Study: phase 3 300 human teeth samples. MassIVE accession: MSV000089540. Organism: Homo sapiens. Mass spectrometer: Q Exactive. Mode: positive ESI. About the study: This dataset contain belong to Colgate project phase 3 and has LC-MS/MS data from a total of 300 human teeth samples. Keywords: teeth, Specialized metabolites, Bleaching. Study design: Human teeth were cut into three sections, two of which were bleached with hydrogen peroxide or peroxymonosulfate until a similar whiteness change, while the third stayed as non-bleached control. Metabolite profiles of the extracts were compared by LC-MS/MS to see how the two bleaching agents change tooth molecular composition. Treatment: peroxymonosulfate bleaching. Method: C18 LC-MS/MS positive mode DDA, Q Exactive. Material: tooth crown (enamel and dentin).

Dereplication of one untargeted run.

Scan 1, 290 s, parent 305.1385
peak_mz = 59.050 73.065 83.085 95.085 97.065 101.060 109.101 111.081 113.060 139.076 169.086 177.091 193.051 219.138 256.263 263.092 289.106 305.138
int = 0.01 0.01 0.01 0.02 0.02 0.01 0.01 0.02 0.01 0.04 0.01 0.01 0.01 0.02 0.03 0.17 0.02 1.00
assignment = [C3H7O+] [C4H9O+] [C6H11+] [C7H11+] [C6H9O+] [C5H9O2+] [C8H13+] [C7H11O+] [C6H9O2+] [C8H11O2+] [C9H13O3+] [C11H13O2+] [C10H9O4+] [C14H19O2+ loss of C3H2O3] - [C14H15O5+ loss of C3H6] - [C17H21O5+ precursor]
Which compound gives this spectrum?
Tentative composition C17H21O5+. Confidence 0.65.

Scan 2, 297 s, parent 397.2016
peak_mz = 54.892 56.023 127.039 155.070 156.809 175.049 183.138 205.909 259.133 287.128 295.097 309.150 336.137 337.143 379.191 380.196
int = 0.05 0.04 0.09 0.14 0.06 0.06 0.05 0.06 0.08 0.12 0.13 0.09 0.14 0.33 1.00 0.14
assignment = - - [C6H7O3+] [C8H11O3+] - - [C11H19O2+] - [C16H19O3+] [C17H19O4+] [C18H15O4+] [C20H21O3+ loss of C4H8O2] [C21H20O4+•] [C21H21O4+ loss of C3H8O] [C24H27O4+ loss of H2O] -
Identity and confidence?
Tentative composition C24H29O5+. Confidence 0.77.

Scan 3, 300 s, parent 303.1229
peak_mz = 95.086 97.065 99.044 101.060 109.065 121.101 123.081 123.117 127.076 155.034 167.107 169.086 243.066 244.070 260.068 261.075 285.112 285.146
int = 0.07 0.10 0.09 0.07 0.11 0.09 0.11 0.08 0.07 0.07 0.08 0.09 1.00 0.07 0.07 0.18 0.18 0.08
assignment = [C7H11+] [C6H9O+] [C5H7O2+] [C5H9O2+] [C7H9O+] [C9H13+] - [C9H15+] [C7H11O2+] [C7H7O4+] [C10H15O2+] [C9H13O3+] [C14H11O4+ loss of C3H8O] - - - [C17H17O4+ loss of H2O] -
What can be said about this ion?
Ion C17H19O5+, likely [M+H]+ of C17H18O5; structure open. Confidence 0.76.

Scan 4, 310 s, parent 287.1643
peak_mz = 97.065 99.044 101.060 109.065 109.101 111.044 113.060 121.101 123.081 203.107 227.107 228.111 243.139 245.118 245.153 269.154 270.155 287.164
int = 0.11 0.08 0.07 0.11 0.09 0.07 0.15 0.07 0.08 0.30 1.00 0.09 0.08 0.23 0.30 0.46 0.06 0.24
assignment = [C6H9O+] [C5H7O2+] [C5H9O2+] [C7H9O+] [C8H13+] [C6H7O2+] [C6H9O2+] [C9H13+] - [C13H15O2+ loss of C5H8O] [C15H15O2+ loss of C3H8O] - [C16H19O2+ loss of C2H4O] [C15H17O3+ loss of C3H6] [C16H21O2+ loss of C2H2O] [C18H21O2+ loss of H2O] - [C18H23O3+ precursor]
What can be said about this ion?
Composition C18H23O3+; not identified further. Confidence 1.00.

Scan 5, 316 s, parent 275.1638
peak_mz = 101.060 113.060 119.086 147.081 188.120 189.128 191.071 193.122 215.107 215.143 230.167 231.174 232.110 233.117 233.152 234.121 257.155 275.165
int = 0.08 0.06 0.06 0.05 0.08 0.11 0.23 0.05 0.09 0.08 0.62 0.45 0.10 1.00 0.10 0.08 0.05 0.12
assignment = [C5H9O2+] [C6H9O2+] [C9H11+] [C10H11O+] - [C13H17O+ loss of C4H6O2] [C11H11O3+ loss of C6H12] [C12H17O2+ loss of C5H6O] [C14H15O2+ loss of C3H8O] [C15H19O+ loss of C2H4O2] [C16H22O+•] [C16H23O+ loss of CO2] - [C14H17O3+ loss of C3H6] - - [C17H21O2+ loss of H2O] [C17H23O3+ precursor]
Which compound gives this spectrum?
Composition C17H23O3+; not identified further. Confidence 0.93.

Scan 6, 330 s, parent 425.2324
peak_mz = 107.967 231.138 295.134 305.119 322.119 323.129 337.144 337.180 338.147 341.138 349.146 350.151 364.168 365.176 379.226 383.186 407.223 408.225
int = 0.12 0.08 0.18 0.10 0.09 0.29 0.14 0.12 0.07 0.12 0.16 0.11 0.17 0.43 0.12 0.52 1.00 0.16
assignment = - [C15H19O2+] [C19H19O3+] - - [C20H19O4+] [C21H21O4+ loss of C5H12O] [C22H25O3+ loss of C4H8O2] - [C20H21O5+ loss of C6H12] - [C22H22O4+•] [C23H24O4+•] [C23H25O4+ loss of C3H8O] [C25H31O3+ loss of CH2O2] [C23H27O5+ loss of C3H6] [C26H31O4+ loss of H2O] -
Annotation?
Composition C26H33O5+; not identified further. Confidence 0.99.

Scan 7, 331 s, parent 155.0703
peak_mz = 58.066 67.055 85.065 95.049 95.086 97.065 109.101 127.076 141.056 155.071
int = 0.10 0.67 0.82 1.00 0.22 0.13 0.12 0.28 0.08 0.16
assignment = - [C5H7+ loss of C3H4O3] [C5H9O+ loss of C3H2O2] [C6H7O+ loss of C2H4O2] - [C6H9O+ loss of C2H2O2] - [C7H11O2+ loss of CO] - [C8H11O3+ precursor]
Identity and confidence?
Composition C8H11O3+; not identified further. Confidence 1.00.

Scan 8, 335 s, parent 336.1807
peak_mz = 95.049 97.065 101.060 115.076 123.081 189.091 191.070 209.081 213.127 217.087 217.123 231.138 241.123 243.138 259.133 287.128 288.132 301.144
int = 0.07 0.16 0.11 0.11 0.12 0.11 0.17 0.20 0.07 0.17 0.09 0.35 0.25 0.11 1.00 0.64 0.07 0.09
assignment = [C6H7O+] [C6H9O+] [C5H9O2+] [C6H11O2+] - [C12H13O2+] [C11H11O3+] [C11H13O4+] [C15H17O+] [C13H13O3+] [C14H17O2+] [C15H19O2+] [C16H17O2+ loss of C2H9NO3] [C16H19O2+ loss of C2H7NO3] [C16H19O3+ loss of C2H7NO2] [C17H19O4+ loss of CH7NO] - [C18H21O4+ loss of H2O + NH3]
What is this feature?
Ion C18H26NO5+, likely [M+NH4]+ of C18H22O5; structure open. Confidence 0.96.

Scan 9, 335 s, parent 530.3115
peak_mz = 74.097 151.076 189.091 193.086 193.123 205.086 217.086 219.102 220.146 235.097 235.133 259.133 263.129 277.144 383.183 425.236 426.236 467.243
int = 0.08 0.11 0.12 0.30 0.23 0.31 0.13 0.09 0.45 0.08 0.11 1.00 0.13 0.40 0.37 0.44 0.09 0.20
assignment = - [C9H11O2+] [C12H13O2+] [C11H13O3+] [C12H17O2+] [C12H13O3+] [C13H13O3+] [C13H15O3+] [C14H20O2+•] [C13H15O4+] [C14H19O3+] [C16H19O3+] [C15H19O4+] [C16H21O4+] - [C29H31NO2+•] - [C28H35O6+ loss of C2H9NO]
Which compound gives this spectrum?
Composition C30H44NO7+; not identified further. Confidence 0.91.

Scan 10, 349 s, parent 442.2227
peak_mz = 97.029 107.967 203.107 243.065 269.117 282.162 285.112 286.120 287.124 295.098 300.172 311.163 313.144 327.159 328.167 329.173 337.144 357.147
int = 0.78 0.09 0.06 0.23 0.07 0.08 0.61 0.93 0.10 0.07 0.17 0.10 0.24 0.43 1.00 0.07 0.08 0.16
assignment = [C5H5O2+] - [C13H15O2+] [C14H11O4+] [C17H17O3+] - [C17H17O4+] [C17H18O4+•] - - [C19H24O3+•] - [C19H21O4+] [C20H23O4+] [C20H24O4+•] - [C21H21O4+] -
Best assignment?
Ion C25H32NO6+, likely [M+NH4]+ of C25H28O6; structure open. Confidence 0.90.

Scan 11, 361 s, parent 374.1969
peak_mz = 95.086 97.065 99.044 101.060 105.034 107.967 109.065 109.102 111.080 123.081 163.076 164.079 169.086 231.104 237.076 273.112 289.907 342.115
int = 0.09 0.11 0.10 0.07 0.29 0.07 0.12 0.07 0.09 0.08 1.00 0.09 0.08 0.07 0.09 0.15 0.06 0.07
assignment = [C7H11+] [C6H9O+] [C5H7O2+] [C5H9O2+] [C7H5O+] - [C7H9O+] [C8H13+] [C7H11O+] - [C10H11O2+] - [C9H13O3+] - [C12H13O5+] [C16H17O4+] - -
Best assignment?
Composition C21H28NO5+; not identified further. Confidence 0.93.

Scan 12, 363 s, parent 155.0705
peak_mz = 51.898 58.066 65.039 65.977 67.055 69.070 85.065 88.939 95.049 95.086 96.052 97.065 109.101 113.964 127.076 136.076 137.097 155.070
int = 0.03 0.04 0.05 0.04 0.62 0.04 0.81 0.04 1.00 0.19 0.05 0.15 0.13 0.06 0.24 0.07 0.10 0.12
assignment = - - [C5H5+ loss of C3H6O3] - [C5H7+ loss of C3H4O3] [C5H9+ loss of C3H2O3] [C5H9O+ loss of C3H2O2] - [C6H7O+ loss of C2H4O2] - - [C6H9O+ loss of C2H2O2] - - [C7H11O2+ loss of CO] - - [C8H11O3+ precursor]
Identity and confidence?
Composition C8H11O3+; not identified further. Confidence 1.00.

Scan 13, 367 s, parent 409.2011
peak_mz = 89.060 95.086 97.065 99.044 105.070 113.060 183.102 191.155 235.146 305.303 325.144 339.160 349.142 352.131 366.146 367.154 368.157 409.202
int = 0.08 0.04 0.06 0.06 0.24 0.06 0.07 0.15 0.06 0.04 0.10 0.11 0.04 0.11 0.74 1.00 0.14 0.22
assignment = - - [C6H9O+] [C5H7O2+] [C8H9+] [C6H9O2+] [C10H15O3+] - - - [C20H21O4+ loss of C5H8O] [C21H23O4+ loss of C4H6O] - [C21H20O5+•] [C22H22O5+•] [C22H23O5+ loss of C3H6] - [C25H29O5+ precursor]
What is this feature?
Tentative composition C25H29O5+. Confidence 0.55.
Structure candidates for C25H28O5 [M+H]+, most likely first: CCCc1cc2c(=O)c(-c3ccc4c(c3)OCCO4)c(CC)oc2cc1OC(C)C (18%) | CCCc1cc2c(=O)c(-c3ccc4c(c3)OCO4)c(CCC)oc2cc1OC(C)C (6%) | CCCc1oc2cc(OC(C)C)c(CC)cc2c(=O)c1-c1ccc2c(c1)OCCO2 (6%) | something else (70%)

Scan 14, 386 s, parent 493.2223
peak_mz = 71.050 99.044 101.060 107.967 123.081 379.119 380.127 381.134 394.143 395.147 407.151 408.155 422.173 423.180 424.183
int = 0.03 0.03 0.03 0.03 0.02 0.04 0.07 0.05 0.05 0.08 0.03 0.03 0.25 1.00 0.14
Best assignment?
Unassigned.

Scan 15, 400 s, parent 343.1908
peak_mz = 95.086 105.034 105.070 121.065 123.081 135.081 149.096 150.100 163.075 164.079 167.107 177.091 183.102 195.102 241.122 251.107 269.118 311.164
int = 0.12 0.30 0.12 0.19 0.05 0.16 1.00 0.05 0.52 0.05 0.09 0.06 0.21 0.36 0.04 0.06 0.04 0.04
assignment = [C7H11+] [C7H5O+] [C8H9+] [C8H9O+] - [C9H11O+] [C10H13O+] - [C10H11O2+] - [C10H15O2+] [C11H13O2+] [C10H15O3+] [C11H15O3+] [C16H17O2+] - - -
Annotation?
Composition C21H27O4+; not identified further. Confidence 1.00.

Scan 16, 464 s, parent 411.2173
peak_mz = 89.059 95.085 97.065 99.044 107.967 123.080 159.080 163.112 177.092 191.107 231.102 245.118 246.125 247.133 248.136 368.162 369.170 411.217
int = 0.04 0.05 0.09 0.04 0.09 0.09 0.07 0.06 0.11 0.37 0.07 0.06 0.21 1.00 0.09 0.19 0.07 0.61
assignment = - [C7H11+] [C6H9O+] [C5H7O2+] - - [C11H11O+] [C11H15O+] [C11H13O2+] [C12H15O2+] [C14H15O3+] [C15H17O3+] [C15H18O3+•] [C15H19O3+] - [C22H24O5+•] [C22H25O5+ loss of C3H6] [C25H31O5+ precursor]
Best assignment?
Precursor ion composition C25H31O5+; no structure assigned.

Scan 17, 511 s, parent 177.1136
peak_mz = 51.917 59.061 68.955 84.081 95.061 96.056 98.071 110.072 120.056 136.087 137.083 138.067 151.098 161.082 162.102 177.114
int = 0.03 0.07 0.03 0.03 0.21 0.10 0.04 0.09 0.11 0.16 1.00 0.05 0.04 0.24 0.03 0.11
assignment = - [C2H7N2+] - - [C5H7N2+ loss of C4H6N2] [C4H6N3+ loss of C5H7N] [C4H8N3+ loss of C5H5N] [C5H8N3+ loss of C4H5N] [C6H6N3+ loss of C3H7N] [C7H10N3+ loss of C2H3N] [C6H9N4+ loss of C3H4] - [C7H11N4+ loss of C2H2] [C8H9N4+ loss of CH4] - [C9H13N4+ precursor]
Identity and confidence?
Tentative composition C9H13N4+. Confidence 0.74.

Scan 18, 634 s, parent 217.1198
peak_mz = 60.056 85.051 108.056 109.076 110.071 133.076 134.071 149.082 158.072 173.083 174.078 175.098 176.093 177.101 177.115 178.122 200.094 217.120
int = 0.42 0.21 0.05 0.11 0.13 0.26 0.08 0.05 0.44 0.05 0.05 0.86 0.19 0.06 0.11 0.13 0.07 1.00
assignment = - - [C5H6N3+] [C6H9N2+] [C5H8N3+] [C8H9N2+ loss of C2H4N4] [C7H8N3+ loss of C3H5N3] [C7H9N4+ loss of C3H4N2] [C9H8N3+ loss of CH5N3] [C9H9N4+ loss of CH4N2] [C8H8N5+ loss of C2H5N] [C9H11N4+ loss of CH2N2] [C8H10N5+ loss of C2H3N] - - - [C10H10N5+ loss of NH3] [C10H13N6+ precursor]
What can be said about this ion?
Ion C10H13N6+, likely [M+H]+ of C10H12N6; structure open. Confidence 0.97.
